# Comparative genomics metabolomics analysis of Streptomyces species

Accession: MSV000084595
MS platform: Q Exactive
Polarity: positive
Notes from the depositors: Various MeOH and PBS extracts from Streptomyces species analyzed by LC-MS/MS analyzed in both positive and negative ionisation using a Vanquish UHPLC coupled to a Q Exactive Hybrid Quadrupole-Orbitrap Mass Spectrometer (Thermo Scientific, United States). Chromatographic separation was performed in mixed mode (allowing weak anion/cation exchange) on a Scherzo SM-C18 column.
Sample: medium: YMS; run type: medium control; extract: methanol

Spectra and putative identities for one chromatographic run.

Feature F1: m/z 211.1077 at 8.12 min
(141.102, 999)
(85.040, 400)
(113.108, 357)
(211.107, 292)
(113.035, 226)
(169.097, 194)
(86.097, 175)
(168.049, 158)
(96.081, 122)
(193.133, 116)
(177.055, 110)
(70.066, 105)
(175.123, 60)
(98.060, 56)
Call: The ion is C10H15N2O3+. Class: Carboxylic acids and derivatives.
Structure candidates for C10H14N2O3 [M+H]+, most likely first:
0.12 1-acetyl-3-(2-methylpropylidene)piperazine-2,5-dione, CC(=O)N1CC(=O)NC(=CC(C)C)C1=O
0.88 something else

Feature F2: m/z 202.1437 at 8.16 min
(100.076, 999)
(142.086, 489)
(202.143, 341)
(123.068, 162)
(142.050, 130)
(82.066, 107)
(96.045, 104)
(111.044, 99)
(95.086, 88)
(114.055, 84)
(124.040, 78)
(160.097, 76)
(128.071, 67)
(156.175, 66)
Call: Assigned ions: 142.086 C7H12NO2+, 100.076 C5H10NO+, 96.045 C5H6NO+, 82.066 C5H8N+. C10H20NO3+; most likely C10H19NO3 as [M+H]+. No structure assigned.

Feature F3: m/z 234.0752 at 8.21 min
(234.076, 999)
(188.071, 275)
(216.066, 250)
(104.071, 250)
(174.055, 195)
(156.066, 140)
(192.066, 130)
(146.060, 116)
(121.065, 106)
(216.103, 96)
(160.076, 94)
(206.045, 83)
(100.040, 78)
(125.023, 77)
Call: Assigned ions: 216.066 C12H10NO3+, 192.066 C10H10NO3+, 188.071 C11H10NO2+, 174.055 C10H8NO2+. The ion is C12H12NO4+.

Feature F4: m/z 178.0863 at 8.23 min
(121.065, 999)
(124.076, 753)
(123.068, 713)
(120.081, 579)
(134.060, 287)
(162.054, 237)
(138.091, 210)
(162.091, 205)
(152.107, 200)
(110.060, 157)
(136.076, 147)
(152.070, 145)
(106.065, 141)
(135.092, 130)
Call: Assigned ions: 124.076 C7H10NO+, 121.065 C8H9O+, 120.081 C8H10N+. The ion is C10H12NO2+.

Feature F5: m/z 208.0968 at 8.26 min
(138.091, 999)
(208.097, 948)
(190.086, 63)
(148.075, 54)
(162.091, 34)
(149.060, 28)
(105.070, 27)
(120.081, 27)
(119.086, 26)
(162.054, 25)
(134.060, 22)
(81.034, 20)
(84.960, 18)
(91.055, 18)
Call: Assigned ions: 190.086 C11H12NO2+, 148.075 C9H10NO+, 138.091 C8H12NO+. C11H14NO3+; most likely C11H13NO3 as [M+H]+. No structure assigned.

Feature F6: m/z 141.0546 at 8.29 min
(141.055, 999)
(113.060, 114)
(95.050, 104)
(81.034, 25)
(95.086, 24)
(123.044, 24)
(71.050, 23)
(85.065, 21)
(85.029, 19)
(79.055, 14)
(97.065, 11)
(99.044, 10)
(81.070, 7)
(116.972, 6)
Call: Fragments: 113.060 C6H9O2+, 95.050 C6H7O+. The ion is C7H9O3+.

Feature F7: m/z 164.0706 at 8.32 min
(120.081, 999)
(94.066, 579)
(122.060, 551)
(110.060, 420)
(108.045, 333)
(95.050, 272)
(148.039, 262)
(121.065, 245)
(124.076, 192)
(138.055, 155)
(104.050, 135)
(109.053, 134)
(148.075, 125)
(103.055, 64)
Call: Fragments: 122.060 C7H8NO+, 120.081 C8H10N+, 94.066 C6H8N+. The ion is C9H10NO2+.

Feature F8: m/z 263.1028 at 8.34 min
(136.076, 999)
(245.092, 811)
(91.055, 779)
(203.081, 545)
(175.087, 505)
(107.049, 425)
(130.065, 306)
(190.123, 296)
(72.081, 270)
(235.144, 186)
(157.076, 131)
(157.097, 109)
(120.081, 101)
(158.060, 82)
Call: Assigned ions: 245.092 C13H13N2O3+, 203.081 C11H11N2O2+, 136.076 C8H10NO+, 91.055 C7H7+. C13H15N2O4+; most likely C13H14N2O4 as [M+H]+. No structure assigned.
Structure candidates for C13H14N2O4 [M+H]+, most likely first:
0.20 O=C(O)CC1NC(=O)C(Cc2ccccc2)NC1=O
0.80 something else

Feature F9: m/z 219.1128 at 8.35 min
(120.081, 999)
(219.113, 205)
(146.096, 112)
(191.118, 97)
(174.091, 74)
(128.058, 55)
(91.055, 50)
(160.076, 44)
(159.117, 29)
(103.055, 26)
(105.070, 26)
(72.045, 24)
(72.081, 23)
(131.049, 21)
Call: Peaks explained: 191.118 C11H15N2O+, 174.091 C11H12NO+, 160.076 C10H10NO+, 146.096 C10H12N+, 120.081 C8H10N+, 91.055 C7H7+. The ion is C12H15N2O2+. Class: Carboxylic acids and derivatives.

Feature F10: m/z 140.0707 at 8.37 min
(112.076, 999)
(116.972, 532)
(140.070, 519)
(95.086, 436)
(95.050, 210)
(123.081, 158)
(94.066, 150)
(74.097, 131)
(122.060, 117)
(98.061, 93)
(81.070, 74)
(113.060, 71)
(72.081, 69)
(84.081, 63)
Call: Assigned ions: 122.060 C7H8NO+, 112.076 C6H10NO+, 98.061 C5H8NO+, 95.050 C6H7O+, 94.066 C6H8N+, 81.070 C6H9+. The ion is C7H10NO2+.

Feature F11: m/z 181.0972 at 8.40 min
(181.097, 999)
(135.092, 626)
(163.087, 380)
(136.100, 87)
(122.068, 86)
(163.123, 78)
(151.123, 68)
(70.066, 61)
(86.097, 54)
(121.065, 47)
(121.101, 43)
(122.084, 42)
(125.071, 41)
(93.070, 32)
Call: Main product ions: 163.087 C9H11N2O+, 135.092 C8H11N2+, 125.071 C6H9N2O+, 121.065 C8H9O+, 93.070 C7H9+, 70.066 C4H8N+. The ion is C9H13N2O2+.

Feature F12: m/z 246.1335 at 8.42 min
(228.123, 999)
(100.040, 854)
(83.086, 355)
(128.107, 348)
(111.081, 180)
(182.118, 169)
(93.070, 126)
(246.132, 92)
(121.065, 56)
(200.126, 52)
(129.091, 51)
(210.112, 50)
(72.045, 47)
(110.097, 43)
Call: Fragment formulas: 228.123 C11H18NO4+, 182.118 C10H16NO2+, 128.107 C7H14NO+, 111.081 C7H11O+, 100.040 C4H6NO2+, 83.086 C6H11+. C11H20NO5+; most likely C11H19NO5 as [M+H]+. No structure assigned. Class: Fatty Acyls.
Structure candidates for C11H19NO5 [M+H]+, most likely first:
0.14 O=C(O)CCCCCCNC(=O)CCC(=O)O (in silico)
0.05 6-(3-carboxypropanoylamino)-2-methylhexanoic acid, CC(CCCCNC(=O)CCC(=O)O)C(=O)O
0.81 something else

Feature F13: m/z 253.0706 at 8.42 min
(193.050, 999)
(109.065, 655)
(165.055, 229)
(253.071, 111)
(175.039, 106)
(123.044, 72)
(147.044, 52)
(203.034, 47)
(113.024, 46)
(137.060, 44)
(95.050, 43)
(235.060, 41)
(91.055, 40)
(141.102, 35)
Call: Assigned ions: 193.050 C10H9O4+, 175.039 C10H7O3+, 165.055 C9H9O3+, 147.044 C9H7O2+, 123.044 C7H7O2+, 109.065 C7H9O+. C12H13O6+; most likely C12H12O6 as [M+H]+. No structure assigned.

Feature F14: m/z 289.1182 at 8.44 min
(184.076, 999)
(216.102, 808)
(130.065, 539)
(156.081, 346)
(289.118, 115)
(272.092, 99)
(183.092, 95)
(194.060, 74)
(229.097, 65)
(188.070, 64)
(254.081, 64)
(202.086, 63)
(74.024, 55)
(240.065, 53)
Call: C15H17N2O4+ fits the precursor and fragments; [M+H]+ of C15H16N2O4. Structure not assigned.

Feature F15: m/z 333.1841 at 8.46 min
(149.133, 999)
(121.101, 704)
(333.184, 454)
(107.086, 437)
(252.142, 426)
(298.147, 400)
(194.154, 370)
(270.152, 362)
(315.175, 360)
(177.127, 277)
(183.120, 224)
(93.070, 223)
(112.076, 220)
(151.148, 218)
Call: Fragment formulas: 149.133 C11H17+, 121.101 C9H13+, 107.086 C8H11+. C15H29N2O4S+; most likely C15H28N2O4S as [M+H]+. No structure assigned. Class: Carboxylic acids and derivatives.

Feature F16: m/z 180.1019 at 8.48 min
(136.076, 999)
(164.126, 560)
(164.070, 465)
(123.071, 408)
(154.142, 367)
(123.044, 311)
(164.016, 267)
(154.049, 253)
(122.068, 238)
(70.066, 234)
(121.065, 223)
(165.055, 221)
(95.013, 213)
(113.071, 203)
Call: Fragments: 164.070 C9H10NO2+, 136.076 C8H10NO+, 123.044 C7H7O2+, 70.066 C4H8N+. The ion is C10H14NO2+.

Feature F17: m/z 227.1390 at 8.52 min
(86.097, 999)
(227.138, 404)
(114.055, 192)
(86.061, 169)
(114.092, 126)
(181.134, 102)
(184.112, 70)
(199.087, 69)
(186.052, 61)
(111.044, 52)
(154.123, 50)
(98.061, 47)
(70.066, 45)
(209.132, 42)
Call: Assigned ions: 114.092 C6H12NO+, 114.055 C5H8NO2+, 86.097 C5H12N+, 86.061 C4H8NO+. C11H19N2O3+; most likely C11H18N2O3 as [M+H]+. No structure assigned.
Structure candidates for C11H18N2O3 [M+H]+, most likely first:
0.07 CC(C)CC1NC(=O)C2C(O)CCN2C1=O
0.06 cyclo(L-Leu-L-4-Hyp), CC(C)CC1NC(=O)C2CC(O)CN2C1=O
0.04 CC(C)CC1N=C(O)C2CCC(O)N2C1=O
0.83 something else

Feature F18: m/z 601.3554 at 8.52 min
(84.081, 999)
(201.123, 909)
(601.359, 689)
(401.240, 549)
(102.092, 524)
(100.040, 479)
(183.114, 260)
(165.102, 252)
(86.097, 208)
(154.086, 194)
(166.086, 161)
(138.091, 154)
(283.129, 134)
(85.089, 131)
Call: Peaks explained: 201.123 C9H17N2O3+, 84.081 C5H10N+. [M+H]+, C27H48N6O9, O=C1CCC(=O)N(O)CCCCCNC(=O)CCC(=O)N(O)CCCCCNC(=O)CCC(=O)N(O)CCCCCN1, deferrioxamine E [level 2]. Compound class: Macrolactams.

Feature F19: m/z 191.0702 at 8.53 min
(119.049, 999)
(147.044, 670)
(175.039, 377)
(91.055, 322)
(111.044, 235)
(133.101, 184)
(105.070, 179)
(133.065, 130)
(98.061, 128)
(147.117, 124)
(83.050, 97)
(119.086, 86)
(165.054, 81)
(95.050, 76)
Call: Fragment formulas: 147.044 C9H7O2+, 119.049 C8H7O+. The ion is C11H11O3+.

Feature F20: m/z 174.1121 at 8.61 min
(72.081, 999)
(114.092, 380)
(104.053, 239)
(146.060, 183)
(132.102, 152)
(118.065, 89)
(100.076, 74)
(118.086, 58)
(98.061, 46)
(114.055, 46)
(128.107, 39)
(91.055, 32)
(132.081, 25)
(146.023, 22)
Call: Fragment formulas: 132.102 C6H14NO2+, 114.092 C6H12NO+, 72.081 C4H10N+. C8H16NO3+; most likely C8H15NO3 as [M+H]+. No structure assigned. Class: Carboxylic acids and derivatives.

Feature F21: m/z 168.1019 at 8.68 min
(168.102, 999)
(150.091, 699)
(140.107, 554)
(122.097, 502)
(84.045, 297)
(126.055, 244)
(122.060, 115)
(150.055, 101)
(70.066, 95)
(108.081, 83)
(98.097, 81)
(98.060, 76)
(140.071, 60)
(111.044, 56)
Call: Fragments: 150.091 C9H12NO+, 140.107 C8H14NO+. The ion is C9H14NO2+.

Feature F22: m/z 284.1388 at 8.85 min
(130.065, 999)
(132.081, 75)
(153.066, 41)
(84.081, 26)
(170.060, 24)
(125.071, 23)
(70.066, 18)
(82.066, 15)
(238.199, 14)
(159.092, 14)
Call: Characteristic ions: 130.065 indolylmethyl (quinolinium). [M+H]+, C16H17N3O2, O=C1NC(Cc2c[nH]c3ccccc23)C(=O)N2CCCC12, cyclo(L-Trp-L-Pro) [level 2]. Compound class: Organic acids and derivatives > Carboxylic acids and derivatives.

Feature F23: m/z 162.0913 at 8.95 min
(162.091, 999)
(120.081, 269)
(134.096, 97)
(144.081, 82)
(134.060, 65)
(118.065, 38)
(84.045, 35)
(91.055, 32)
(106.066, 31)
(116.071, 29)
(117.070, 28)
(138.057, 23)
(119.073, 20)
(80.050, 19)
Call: Assigned ions: 144.081 C10H10N+, 134.096 C9H12N+, 134.060 C8H8NO+, 120.081 C8H10N+, 118.065 C8H8N+, 84.045 C4H6NO+. The ion is C10H12NO+.

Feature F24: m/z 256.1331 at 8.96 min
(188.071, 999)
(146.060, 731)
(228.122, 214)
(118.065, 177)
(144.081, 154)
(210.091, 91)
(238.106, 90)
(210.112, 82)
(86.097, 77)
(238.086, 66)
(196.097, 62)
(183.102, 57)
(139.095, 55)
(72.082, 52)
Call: Main product ions: 188.071 C11H10NO2+, 146.060 C9H8NO+, 118.065 C8H8N+. The ion is C16H18NO2+.

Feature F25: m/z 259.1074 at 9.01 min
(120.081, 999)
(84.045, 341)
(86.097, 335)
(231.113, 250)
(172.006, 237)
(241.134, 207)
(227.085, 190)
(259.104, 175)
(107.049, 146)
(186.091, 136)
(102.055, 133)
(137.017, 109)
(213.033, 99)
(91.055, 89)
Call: Assigned ions: 120.081 C8H10N+, 84.045 C4H6NO+. The ion is C14H15N2O3+.

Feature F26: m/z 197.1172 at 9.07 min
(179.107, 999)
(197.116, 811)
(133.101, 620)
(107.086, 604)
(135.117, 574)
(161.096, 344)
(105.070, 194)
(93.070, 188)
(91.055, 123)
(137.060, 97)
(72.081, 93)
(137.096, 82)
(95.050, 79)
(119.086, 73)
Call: Losses: H2O (water) to 179.107. Level 2: Loliolide | C11H16O3 | [M+H]+ | CC1(C)CC(O)CC2(C)OC(=O)C=C12

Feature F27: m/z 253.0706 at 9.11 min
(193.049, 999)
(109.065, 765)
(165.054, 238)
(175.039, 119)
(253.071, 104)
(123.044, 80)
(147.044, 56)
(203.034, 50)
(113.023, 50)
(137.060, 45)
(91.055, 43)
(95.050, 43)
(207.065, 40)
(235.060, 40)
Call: Main product ions: 193.049 C10H9O4+, 175.039 C10H7O3+, 165.054 C9H9O3+, 147.044 C9H7O2+, 123.044 C7H7O2+, 109.065 C7H9O+. C12H13O6+; most likely C12H12O6 as [M+H]+. No structure assigned.

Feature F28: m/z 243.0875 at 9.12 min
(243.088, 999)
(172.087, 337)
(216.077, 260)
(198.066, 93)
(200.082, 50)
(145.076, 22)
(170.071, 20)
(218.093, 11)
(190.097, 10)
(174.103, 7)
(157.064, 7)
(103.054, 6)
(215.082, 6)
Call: Main product ions: 216.077 C11H10N3O2+, 198.066 C11H8N3O+, 172.087 C10H10N3+. C12H10N4O2, seen as [M+H]+. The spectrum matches lumichrome, Cc1cc2nc3[nH]c(=O)[nH]c(=O)c3nc2cc1C (MSI level 2). Belongs to Organoheterocyclic compounds > Pteridines and derivatives.

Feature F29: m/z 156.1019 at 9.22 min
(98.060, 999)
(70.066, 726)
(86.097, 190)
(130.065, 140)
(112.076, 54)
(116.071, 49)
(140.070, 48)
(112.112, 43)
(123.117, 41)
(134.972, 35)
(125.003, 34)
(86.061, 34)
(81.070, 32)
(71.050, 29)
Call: Fragment formulas: 98.060 C5H8NO+, 70.066 C4H8N+. The ion is C8H14NO2+.

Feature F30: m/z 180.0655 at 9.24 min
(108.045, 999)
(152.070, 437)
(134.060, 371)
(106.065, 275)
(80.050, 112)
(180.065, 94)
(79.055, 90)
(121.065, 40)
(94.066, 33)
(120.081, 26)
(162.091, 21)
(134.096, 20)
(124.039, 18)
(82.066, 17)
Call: Fragments: 152.070 C8H10NO2+, 134.060 C8H8NO+, 108.045 C6H6NO+. The ion is C9H10NO3+.
Structure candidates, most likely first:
0.17 2-[2-formyl-5-(hydroxymethyl)pyrrol-1-yl]propanoic acid, CC(C(=O)O)n1c(C=O)ccc1CO as [M+H-H2O]+ (in silico)
0.04 CC1C(=O)OCc2ccc(C=O)n21 as [M+H]+
0.79 something else

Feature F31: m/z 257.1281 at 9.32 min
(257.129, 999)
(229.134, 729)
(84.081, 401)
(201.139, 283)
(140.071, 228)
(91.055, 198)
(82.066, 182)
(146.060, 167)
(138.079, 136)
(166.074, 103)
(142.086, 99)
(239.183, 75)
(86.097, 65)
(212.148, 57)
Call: Fragment formulas: 229.134 C14H17N2O+, 201.139 C13H17N2+, 84.081 C5H10N+. The ion is C15H17N2O2+. Class: Carboxylic acids and derivatives.

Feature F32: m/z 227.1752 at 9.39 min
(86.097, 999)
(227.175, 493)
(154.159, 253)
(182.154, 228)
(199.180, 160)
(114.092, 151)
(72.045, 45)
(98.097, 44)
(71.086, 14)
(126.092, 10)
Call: Peaks explained: 154.159 C10H20N+, 86.097 C5H12N+. The ion is C12H23N2O2+. Class: Carboxylic acids and derivatives.

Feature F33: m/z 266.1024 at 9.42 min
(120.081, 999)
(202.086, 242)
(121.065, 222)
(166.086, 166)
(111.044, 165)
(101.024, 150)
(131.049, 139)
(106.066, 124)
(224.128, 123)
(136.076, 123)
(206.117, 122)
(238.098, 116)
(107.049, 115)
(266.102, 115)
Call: Peaks explained: 202.086 C12H12NO2+, 120.081 C8H10N+. C13H16NO5+; most likely C13H15NO5 as [M+H]+. No structure assigned. Class: Carboxylic acids and derivatives.
Structure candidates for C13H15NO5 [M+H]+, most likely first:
0.49 N-succinyl-phenylalanine, O=C(O)CCC(=O)NC(Cc1ccccc1)C(=O)O
0.51 something else
